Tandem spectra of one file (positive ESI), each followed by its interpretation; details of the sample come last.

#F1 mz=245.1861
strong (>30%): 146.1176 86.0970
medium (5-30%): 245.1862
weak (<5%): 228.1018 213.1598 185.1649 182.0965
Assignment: C12H25N2O3+; most likely C12H24N2O3 as [M+H]+. No structure assigned. Estimated probability 0.99. Eluted at 4.0 min.
Peaks: 245.1862 C12H25N2O3+ (precursor); 185.1649 C10H21N2O+ (C2H4O2 lost); 146.1176 C7H16NO2+ (C5H9NO lost); 86.0970 C5H12N+
Possible structures for C12H24N2O3 [M+H]+ (probability): COC(=O)C(CC(C)C)NC(=O)C(N)C(C)C (0.12); not listed (0.88)

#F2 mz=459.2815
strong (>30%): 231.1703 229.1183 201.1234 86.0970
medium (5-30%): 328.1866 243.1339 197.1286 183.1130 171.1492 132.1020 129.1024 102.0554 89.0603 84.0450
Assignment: C21H39N4O7+; most likely C21H38N4O7 as [M+H]+. No structure assigned. Estimated probability 0.99. Eluted at 4.0 min.
Peaks: 328.1866 C15H26N3O5+; 243.1339 C11H19N2O4+; 231.1703 C11H23N2O3+; 229.1183 C10H17N2O4+; 201.1234 C9H17N2O3+; 197.1286 C10H17N2O2+; 183.1130 C9H15N2O2+; 171.1492 C9H19N2O+; 132.1020 C6H14NO2+; 102.0554 C4H8NO2+; 89.0603 C4H9O2+; 86.0970 C5H12N+; 84.0450 C4H6NO+

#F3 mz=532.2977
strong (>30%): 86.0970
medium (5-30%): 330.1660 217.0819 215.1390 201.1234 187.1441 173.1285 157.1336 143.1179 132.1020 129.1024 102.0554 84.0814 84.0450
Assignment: C23H42N5O9+; most likely C23H41N5O9 as [M+H]+. No structure assigned. Estimated probability 0.94. Eluted at 4.0 min.
Peaks: 330.1660 C14H24N3O6+; 217.0819 C8H13N2O5+; 215.1390 C10H19N2O3+; 201.1234 C9H17N2O3+; 187.1441 C9H19N2O2+; 173.1285 C8H17N2O2+; 157.1336 C8H17N2O+; 143.1179 C7H15N2O+; 132.1020 C6H14NO2+; 102.0554 C4H8NO2+; 86.0970 C5H12N+; 84.0814 C5H10N+; 84.0450 C4H6NO+

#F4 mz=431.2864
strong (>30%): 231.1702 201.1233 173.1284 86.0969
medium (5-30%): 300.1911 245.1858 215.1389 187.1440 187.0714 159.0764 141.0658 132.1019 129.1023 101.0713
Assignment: C20H39N4O6+; most likely C20H38N4O6 as [M+H]+. No structure assigned. Estimated probability 0.95. Eluted at 4.1 min.
Peaks: 245.1858 C12H25N2O3+; 231.1702 C11H23N2O3+; 215.1389 C10H19N2O3+; 201.1233 C9H17N2O3+; 187.1440 C9H19N2O2+; 187.0714 C7H11N2O4+; 173.1284 C8H17N2O2+; 159.0764 C6H11N2O3+; 141.0658 C6H9N2O2+; 132.1019 C6H14NO2+; 101.0713 C4H9N2O+; 86.0969 C5H12N+

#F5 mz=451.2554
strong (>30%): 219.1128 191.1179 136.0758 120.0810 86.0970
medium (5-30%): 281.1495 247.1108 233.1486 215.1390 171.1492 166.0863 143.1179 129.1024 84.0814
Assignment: C22H35N4O6+; most likely C22H34N4O6 as [M+H]+. No structure assigned. Estimated probability 0.94. Eluted at 4.1 min.
Peaks: 281.1495 C14H21N2O4+; 247.1108 C16H13N3+•; 219.1128 C12H15N2O2+; 215.1390 C10H19N2O3+; 191.1179 C11H15N2O+; 171.1492 C9H19N2O+; 166.0863 C9H12NO2+; 143.1179 C7H15N2O+; 136.0758 C8H10NO+; 86.0970 C5H12N+; 84.0814 C5H10N+

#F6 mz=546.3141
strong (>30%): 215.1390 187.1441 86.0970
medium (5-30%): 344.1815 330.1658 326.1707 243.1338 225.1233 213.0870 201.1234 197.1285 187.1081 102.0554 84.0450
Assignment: C24H44N5O9+; most likely C24H43N5O9 as [M+H]+. No structure assigned. Estimated probability 0.95. Eluted at 4.1 min.
Peaks: 344.1815 C15H26N3O6+; 330.1658 C14H24N3O6+; 326.1707 C15H24N3O5+; 243.1338 C11H19N2O4+; 225.1233 C11H17N2O3+; 215.1390 C10H19N2O3+; 213.0870 C9H13N2O4+; 201.1234 C9H17N2O3+; 197.1285 C10H17N2O2+; 187.1441 C9H19N2O2+; 187.1081 C8H15N2O3+; 102.0554 C4H8NO2+; 86.0970 C5H12N+; 84.0450 C4H6NO+

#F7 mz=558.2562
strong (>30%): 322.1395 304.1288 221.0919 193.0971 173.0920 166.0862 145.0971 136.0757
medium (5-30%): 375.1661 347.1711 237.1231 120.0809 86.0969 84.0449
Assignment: C27H36N5O8+; most likely C27H35N5O8 as [M+H]+. No structure assigned. Estimated probability 0.98. Eluted at 4.1 min.
Peaks: 375.1661 C18H23N4O5+; 322.1395 C15H20N3O5+; 304.1288 C15H18N3O4+; 237.1231 C12H17N2O3+; 221.0919 C11H13N2O3+; 193.0971 C10H13N2O2+; 173.0920 C7H13N2O3+; 166.0862 C9H12NO2+; 145.0971 C6H13N2O2+; 136.0757 C8H10NO+; 86.0969 C5H12N+; 84.0449 C4H6NO+
Possible structures for C27H35N5O8 [M+H]+ (probability): CC(NC(=O)C(NC(=O)C(Cc1ccc(O)cc1)NC(=O)CN)C(C)O)C(=O)NC(Cc1ccccc1)C(=O)O (in silico) (0.21); not listed (0.79)

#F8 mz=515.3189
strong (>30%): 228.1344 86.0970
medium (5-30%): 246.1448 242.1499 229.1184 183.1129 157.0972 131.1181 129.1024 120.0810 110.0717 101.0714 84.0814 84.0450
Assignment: C23H43N6O7+; most likely C23H42N6O7 as [M+H]+. No structure assigned. Estimated probability 0.93. Eluted at 4.1 min.
Peaks: 246.1448 C10H20N3O4+; 242.1499 C11H20N3O3+; 229.1184 C10H17N2O4+; 228.1344 C10H18N3O3+; 183.1129 C9H15N2O2+; 157.0972 C7H13N2O2+; 131.1181 C6H15N2O+; 110.0717 C5H8N3+; 101.0714 C4H9N2O+; 86.0970 C5H12N+; 84.0814 C5H10N+; 84.0450 C4H6NO+

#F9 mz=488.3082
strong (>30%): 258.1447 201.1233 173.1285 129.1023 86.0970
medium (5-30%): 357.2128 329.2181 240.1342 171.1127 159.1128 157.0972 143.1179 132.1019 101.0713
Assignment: C22H42N5O7+; most likely C22H41N5O7 as [M+H]+. No structure assigned. Estimated probability 0.94. Eluted at 4.1 min.
Peaks: 357.2128 C16H29N4O5+; 329.2181 C15H29N4O4+; 258.1447 C11H20N3O4+; 240.1342 C11H18N3O3+; 201.1233 C9H17N2O3+; 173.1285 C8H17N2O2+; 171.1127 C8H15N2O2+; 159.1128 C7H15N2O2+; 157.0972 C7H13N2O2+; 143.1179 C7H15N2O+; 132.1019 C6H14NO2+; 101.0713 C4H9N2O+; 86.0970 C5H12N+

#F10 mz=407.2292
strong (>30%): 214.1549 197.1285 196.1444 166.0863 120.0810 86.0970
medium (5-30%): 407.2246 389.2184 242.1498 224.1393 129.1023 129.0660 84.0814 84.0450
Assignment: C20H31N4O5+; most likely C20H30N4O5 as [M+H]+. No structure assigned. Estimated probability 0.99. Eluted at 4.2 min.
Peaks: 407.2246 C20H31N4O5+ (precursor); 389.2184 C20H29N4O4+ (H2O lost); 242.1498 C11H20N3O3+; 224.1393 C11H18N3O2+; 214.1549 C10H20N3O2+; 197.1285 C10H17N2O2+; 196.1444 C10H18N3O+; 166.0863 C9H12NO2+; 129.0660 C5H9N2O2+; 86.0970 C5H12N+; 84.0814 C5H10N+; 84.0450 C4H6NO+
Possible structures for C20H30N4O5 [M+H]+ (probability): Gln-Leu-Phe, CC(C)CC(NC(=O)C(N)CCC(N)=O)C(=O)NC(Cc1ccccc1)C(=O)O (0.43); Gln-Ile-Phe, CCC(C)C(NC(=O)C(N)CCC(N)=O)C(=O)NC(Cc1ccccc1)C(=O)O (0.12); not listed (0.45)

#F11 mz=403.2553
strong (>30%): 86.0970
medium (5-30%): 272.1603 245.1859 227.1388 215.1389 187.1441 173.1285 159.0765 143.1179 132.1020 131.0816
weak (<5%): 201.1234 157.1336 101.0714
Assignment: C18H35N4O6+; most likely C18H34N4O6 as [M+H]+. No structure assigned. Estimated probability 0.97. Eluted at 4.2 min.
Peaks: 272.1603 C12H22N3O4+; 245.1859 C12H25N2O3+; 227.1388 C11H19N2O3+; 215.1389 C10H19N2O3+; 201.1234 C9H17N2O3+; 187.1441 C9H19N2O2+; 173.1285 C8H17N2O2+; 159.0765 C6H11N2O3+; 157.1336 C8H17N2O+; 143.1179 C7H15N2O+; 132.1020 C6H14NO2+; 131.0816 C5H11N2O2+; 101.0714 C4H9N2O+; 86.0970 C5H12N+

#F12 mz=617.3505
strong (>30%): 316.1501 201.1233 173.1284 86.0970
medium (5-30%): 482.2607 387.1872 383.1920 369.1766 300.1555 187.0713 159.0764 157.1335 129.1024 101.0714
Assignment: C27H49N6O10+; most likely C27H48N6O10 as [M+H]+. No structure assigned. Estimated probability 0.96. Eluted at 4.2 min.
Peaks: 482.2607 C22H36N5O7+; 387.1872 C16H27N4O7+; 316.1501 C13H22N3O6+; 300.1555 C13H22N3O5+; 201.1233 C9H17N2O3+; 187.0713 C7H11N2O4+; 173.1284 C8H17N2O2+; 159.0764 C6H11N2O3+; 157.1335 C8H17N2O+; 101.0714 C4H9N2O+; 86.0970 C5H12N+

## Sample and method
Organism listed for the study: Lingulodinium
Instrument: Q Exactive
Preparation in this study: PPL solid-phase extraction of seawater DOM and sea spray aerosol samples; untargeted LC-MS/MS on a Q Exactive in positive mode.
Setting: coastal pier, red tide bloom
Material: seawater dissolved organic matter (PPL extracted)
Method: positive mode
Data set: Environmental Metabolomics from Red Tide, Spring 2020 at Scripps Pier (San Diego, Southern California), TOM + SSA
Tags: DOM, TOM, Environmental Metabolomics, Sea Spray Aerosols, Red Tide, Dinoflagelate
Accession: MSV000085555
